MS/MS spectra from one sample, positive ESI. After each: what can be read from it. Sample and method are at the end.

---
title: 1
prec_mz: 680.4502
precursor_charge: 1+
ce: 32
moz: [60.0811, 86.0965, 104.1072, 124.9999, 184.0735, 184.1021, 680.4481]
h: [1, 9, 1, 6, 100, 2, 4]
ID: Composition C34H67NO10P+; not identified further. Class: Glycerophospholipids. It comes off at 16.4 min.
Peak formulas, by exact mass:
- 86.0965: C5H12N+
- 124.9999: C2H6O4P+
- 184.0735: C5H15NO4P+
- 680.4481: precursor

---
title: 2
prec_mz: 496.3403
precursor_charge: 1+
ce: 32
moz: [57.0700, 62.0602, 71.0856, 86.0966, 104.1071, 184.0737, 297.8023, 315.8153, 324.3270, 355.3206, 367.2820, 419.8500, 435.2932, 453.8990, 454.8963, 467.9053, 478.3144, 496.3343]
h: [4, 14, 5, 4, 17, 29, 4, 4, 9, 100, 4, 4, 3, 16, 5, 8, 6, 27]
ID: Composition C24H51NO7P+; not identified further. It comes off at 16.5 min.
Peak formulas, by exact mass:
- 62.0602: C2H8NO+
- 71.0856: C5H11+
- 86.0966: C5H12N+
- 104.1071: C5H14NO+
- 184.0737: C5H15NO4P+
- 324.3270: C21H42NO+
- 355.3206: C22H43O3+
- 496.3343: precursor

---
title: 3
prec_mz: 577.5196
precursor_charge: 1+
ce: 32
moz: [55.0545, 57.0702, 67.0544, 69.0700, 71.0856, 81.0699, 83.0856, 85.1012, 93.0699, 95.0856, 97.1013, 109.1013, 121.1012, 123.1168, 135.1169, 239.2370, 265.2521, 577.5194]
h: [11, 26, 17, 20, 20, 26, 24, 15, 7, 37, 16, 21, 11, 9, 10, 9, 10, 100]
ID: Composition C37H69O4+; not identified further. It comes off at 16.5 min.
Peak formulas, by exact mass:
- 55.0545: C4H7+
- 57.0702: C4H9+
- 67.0544: C5H7+
- 69.0700: C5H9+
- 71.0856: C5H11+
- 81.0699: C6H9+
- 83.0856: C6H11+
- 85.1012: C6H13+
- 93.0699: C7H9+
- 95.0856: C7H11+
- 97.1013: C7H13+
- 109.1013: C8H13+
- 121.1012: C9H13+
- 123.1168: C9H15+
- 135.1169: C10H15+
- 239.2370: C16H31O+
- 265.2521: C18H33O+
- 577.5194: precursor

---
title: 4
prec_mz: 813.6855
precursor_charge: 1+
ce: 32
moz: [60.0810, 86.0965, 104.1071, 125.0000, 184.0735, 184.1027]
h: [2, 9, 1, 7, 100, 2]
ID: [M+H]+ of SM 42:2;O2, C47H93N2O6P (rule-based lipid annotation). It comes off at 16.5 min.
Peak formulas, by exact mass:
- 86.0965: C5H12N+
- 125.0000: C2H6O4P+
- 184.0735: C5H15NO4P+

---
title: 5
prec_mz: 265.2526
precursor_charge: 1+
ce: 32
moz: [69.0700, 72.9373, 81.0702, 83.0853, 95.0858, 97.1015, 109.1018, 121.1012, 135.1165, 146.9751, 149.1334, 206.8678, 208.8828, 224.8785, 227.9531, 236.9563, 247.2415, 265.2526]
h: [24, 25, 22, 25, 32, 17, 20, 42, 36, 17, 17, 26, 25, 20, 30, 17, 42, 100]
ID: Composition C18H33O+; not identified further. Possibly formed in the source. It comes off at 16.5 min.
Peak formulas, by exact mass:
- 69.0700: C5H9+
- 81.0702: C6H9+
- 83.0853: C6H11+
- 95.0858: C7H11+
- 97.1015: C7H13+
- 109.1018: C8H13+
- 121.1012: C9H13+
- 135.1165: C10H15+
- 149.1334: C11H17+
- 247.2415: C18H31+ (loss of H2O)
- 265.2526: precursor

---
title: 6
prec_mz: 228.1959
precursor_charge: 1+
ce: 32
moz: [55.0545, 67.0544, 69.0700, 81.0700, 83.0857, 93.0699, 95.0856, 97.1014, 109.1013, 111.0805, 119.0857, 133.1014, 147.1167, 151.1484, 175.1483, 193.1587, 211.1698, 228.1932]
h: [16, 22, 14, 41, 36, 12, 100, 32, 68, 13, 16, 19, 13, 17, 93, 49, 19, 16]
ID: Composition C13H26NO2+; not identified further. It comes off at 16.5 min.
Peak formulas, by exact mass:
- 55.0545: C4H7+
- 67.0544: C5H7+
- 69.0700: C5H9+
- 81.0700: C6H9+
- 83.0857: C6H11+
- 93.0699: C7H9+
- 95.0856: C7H11+
- 97.1014: C7H13+
- 109.1013: C8H13+
- 111.0805: C7H11O+
- 119.0857: C9H11+
- 133.1014: C10H13+ (loss of C3H13NO2)
- 147.1167: C11H15+ (loss of C2H11NO2)
- 151.1484: C11H19+ (loss of C2H7NO2)
- 175.1483: C13H19+ (loss of 2 H2O + NH3)
- 193.1587: C13H21O+ (loss of H2O + NH3)
- 211.1698: C13H23O2+ (loss of NH3)

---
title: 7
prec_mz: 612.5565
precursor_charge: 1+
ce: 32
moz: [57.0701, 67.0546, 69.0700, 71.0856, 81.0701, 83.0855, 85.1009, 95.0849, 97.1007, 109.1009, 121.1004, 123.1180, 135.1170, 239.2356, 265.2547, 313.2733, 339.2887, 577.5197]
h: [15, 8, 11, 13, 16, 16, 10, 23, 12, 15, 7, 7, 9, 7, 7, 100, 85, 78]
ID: Fragments are those of a diacylglycerol. Mass fits DG 16:0_18:1, C37H70O5, as [M+NH4]+. It comes off at 16.5 min.
Peak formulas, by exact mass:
- 57.0701: C4H9+
- 67.0546: C5H7+
- 69.0700: C5H9+
- 71.0856: C5H11+
- 81.0701: C6H9+
- 83.0855: C6H11+
- 85.1009: C6H13+
- 95.0849: C7H11+
- 97.1007: C7H13+
- 109.1009: C8H13+
- 121.1004: C9H13+
- 135.1170: C10H15+
- 313.2733: C19H37O3+
- 339.2887: C21H39O3+
- 577.5197: C37H69O4+ (loss of H2O + NH3)

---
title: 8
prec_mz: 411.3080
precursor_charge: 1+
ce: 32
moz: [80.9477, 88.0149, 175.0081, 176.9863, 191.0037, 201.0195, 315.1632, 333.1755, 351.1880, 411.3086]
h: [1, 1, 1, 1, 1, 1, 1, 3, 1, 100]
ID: Unknown. It comes off at 16.5 min.

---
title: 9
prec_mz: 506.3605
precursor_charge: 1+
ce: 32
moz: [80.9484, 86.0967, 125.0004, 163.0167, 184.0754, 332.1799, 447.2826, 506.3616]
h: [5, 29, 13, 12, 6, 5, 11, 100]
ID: Composition C26H53NO6P+; not identified further. Class: Glycerophospholipids. It comes off at 16.5 min.
Peak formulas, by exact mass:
- 86.0967: C5H12N+
- 125.0004: C2H6O4P+
- 184.0754: C12H10NO+
- 506.3616: precursor

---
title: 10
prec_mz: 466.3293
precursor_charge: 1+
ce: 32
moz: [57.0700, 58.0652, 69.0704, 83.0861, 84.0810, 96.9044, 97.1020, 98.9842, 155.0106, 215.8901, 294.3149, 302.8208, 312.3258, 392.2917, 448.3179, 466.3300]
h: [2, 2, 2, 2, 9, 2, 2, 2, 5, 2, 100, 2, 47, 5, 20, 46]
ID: Ion C23H49NO6P+, likely [M+H]+ of C23H48NO6P; structure open. It comes off at 16.5 min.
Peak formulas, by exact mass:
- 84.0810: C5H10N+
- 155.0106: C3H8O5P+
- 294.3149: C20H40N+
- 312.3258: C20H42NO+
- 392.2917: C20H43NO4P+ (loss of C3H6O2)
- 448.3179: C23H47NO5P+ (loss of H2O)
- 466.3300: precursor

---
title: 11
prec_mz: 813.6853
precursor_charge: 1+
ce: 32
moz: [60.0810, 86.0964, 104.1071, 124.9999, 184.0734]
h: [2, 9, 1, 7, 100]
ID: Lipid: SM 42:2;O2 (C47H93N2O6P, [M+H]+). It comes off at 16.5 min.
Peak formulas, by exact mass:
- 86.0964: C5H12N+
- 124.9999: C2H6O4P+
- 184.0734: C5H15NO4P+

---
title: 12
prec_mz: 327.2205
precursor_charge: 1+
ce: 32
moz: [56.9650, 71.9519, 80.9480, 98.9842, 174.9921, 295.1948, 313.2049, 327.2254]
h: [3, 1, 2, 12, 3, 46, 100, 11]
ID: Unassigned. It comes off at 16.6 min.

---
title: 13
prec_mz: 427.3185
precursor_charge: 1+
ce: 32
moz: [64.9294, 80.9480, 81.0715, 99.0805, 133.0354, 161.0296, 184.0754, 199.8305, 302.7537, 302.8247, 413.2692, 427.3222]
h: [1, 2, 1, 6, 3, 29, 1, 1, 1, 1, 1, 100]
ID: No confident match or formula. It comes off at 16.6 min.

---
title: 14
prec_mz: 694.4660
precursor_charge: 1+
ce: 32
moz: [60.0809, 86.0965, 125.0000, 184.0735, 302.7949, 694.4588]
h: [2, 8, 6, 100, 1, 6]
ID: Lipid PC 27:1;O2 (C35H69NO10P, [M]+); chains and positions are not fixed. It comes off at 16.6 min.
Peak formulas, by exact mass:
- 86.0965: C5H12N+
- 125.0000: C2H6O4P+
- 184.0735: C5H15NO4P+
- 694.4588: precursor

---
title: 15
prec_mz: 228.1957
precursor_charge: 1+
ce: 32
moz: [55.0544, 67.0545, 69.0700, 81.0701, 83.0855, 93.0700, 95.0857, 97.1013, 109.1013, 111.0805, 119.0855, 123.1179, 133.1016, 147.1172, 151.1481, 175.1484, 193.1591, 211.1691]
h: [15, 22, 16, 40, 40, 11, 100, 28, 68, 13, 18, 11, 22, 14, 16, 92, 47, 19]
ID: Composition C13H26NO2+; not identified further. Class: Fatty Acyls. It comes off at 16.6 min.
Peak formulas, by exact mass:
- 55.0544: C4H7+
- 67.0545: C5H7+
- 69.0700: C5H9+
- 81.0701: C6H9+
- 83.0855: C6H11+
- 93.0700: C7H9+
- 95.0857: C7H11+
- 97.1013: C7H13+
- 109.1013: C8H13+
- 111.0805: C7H11O+
- 119.0855: C9H11+
- 123.1179: C9H15+
- 133.1016: C10H13+ (loss of C3H13NO2)
- 147.1172: C11H15+ (loss of C2H11NO2)
- 151.1481: C11H19+ (loss of C2H7NO2)
- 175.1484: C13H19+ (loss of 2 H2O + NH3)
- 193.1591: C13H21O+ (loss of H2O + NH3)
- 211.1691: C13H23O2+ (loss of NH3)

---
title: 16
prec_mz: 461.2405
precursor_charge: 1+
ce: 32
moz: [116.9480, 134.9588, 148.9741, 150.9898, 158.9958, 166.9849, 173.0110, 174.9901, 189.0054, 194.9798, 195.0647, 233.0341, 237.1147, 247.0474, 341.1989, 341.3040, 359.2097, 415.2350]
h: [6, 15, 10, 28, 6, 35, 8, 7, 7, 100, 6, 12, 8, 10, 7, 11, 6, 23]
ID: No annotation. It comes off at 16.6 min.

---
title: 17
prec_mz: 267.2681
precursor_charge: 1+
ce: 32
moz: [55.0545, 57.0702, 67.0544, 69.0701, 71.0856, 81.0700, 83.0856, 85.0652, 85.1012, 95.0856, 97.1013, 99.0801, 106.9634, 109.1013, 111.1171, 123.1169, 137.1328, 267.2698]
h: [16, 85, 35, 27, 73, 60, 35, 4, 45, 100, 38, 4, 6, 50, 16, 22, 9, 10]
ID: Composition C18H35O+; not identified further. Class: Fatty Acyls. It comes off at 16.6 min.
Peak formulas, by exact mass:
- 55.0545: C4H7+
- 57.0702: C4H9+
- 67.0544: C5H7+
- 69.0701: C5H9+
- 71.0856: C5H11+
- 81.0700: C6H9+
- 83.0856: C6H11+
- 85.1012: C6H13+
- 95.0856: C7H11+
- 97.1013: C7H13+
- 109.1013: C8H13+
- 111.1171: C8H15+
- 123.1169: C9H15+
- 137.1328: C10H17+
- 267.2698: precursor

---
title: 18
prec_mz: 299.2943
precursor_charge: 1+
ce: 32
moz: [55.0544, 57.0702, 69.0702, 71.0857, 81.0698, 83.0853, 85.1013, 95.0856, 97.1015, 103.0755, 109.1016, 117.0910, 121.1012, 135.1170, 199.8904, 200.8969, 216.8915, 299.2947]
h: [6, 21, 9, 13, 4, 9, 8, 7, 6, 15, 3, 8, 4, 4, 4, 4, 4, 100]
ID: Composition C19H39O2+; not identified further. It comes off at 16.6 min.
Peak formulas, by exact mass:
- 55.0544: C4H7+
- 57.0702: C4H9+
- 69.0702: C5H9+
- 71.0857: C5H11+
- 81.0698: C6H9+
- 83.0853: C6H11+
- 85.1013: C6H13+
- 95.0856: C7H11+
- 97.1015: C7H13+
- 103.0755: C5H11O2+
- 109.1016: C8H13+
- 117.0910: C6H13O2+
- 121.1012: C9H13+
- 135.1170: C10H15+
- 299.2947: precursor

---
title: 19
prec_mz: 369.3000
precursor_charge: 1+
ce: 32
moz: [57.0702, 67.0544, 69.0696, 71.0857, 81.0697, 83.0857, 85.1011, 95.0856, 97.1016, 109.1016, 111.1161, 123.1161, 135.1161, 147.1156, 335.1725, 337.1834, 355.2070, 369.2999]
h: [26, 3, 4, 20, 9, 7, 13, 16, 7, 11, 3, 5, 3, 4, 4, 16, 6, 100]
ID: Composition C22H41O4+; not identified further. It comes off at 16.6 min.
Peak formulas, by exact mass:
- 57.0702: C4H9+
- 67.0544: C5H7+
- 69.0696: C5H9+
- 71.0857: C5H11+
- 81.0697: C6H9+
- 83.0857: C6H11+
- 85.1011: C6H13+
- 95.0856: C7H11+
- 97.1016: C7H13+
- 109.1016: C8H13+
- 111.1161: C8H15+
- 123.1161: C9H15+
- 135.1161: C10H15+
- 369.2999: precursor

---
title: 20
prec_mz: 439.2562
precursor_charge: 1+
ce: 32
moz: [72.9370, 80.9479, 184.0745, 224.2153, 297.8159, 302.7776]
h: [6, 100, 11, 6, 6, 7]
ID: Not annotated. It comes off at 16.6 min.

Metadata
Mass spectrometer: Thermo Q Exactive HF-X Orbitrap
Run type: pooled QC
Run details: chromatography: Reversed phase; Acquity UPLC HSS T3 C18 (100 x 2.1mm, 1.8um); material: Seminal plasma
Data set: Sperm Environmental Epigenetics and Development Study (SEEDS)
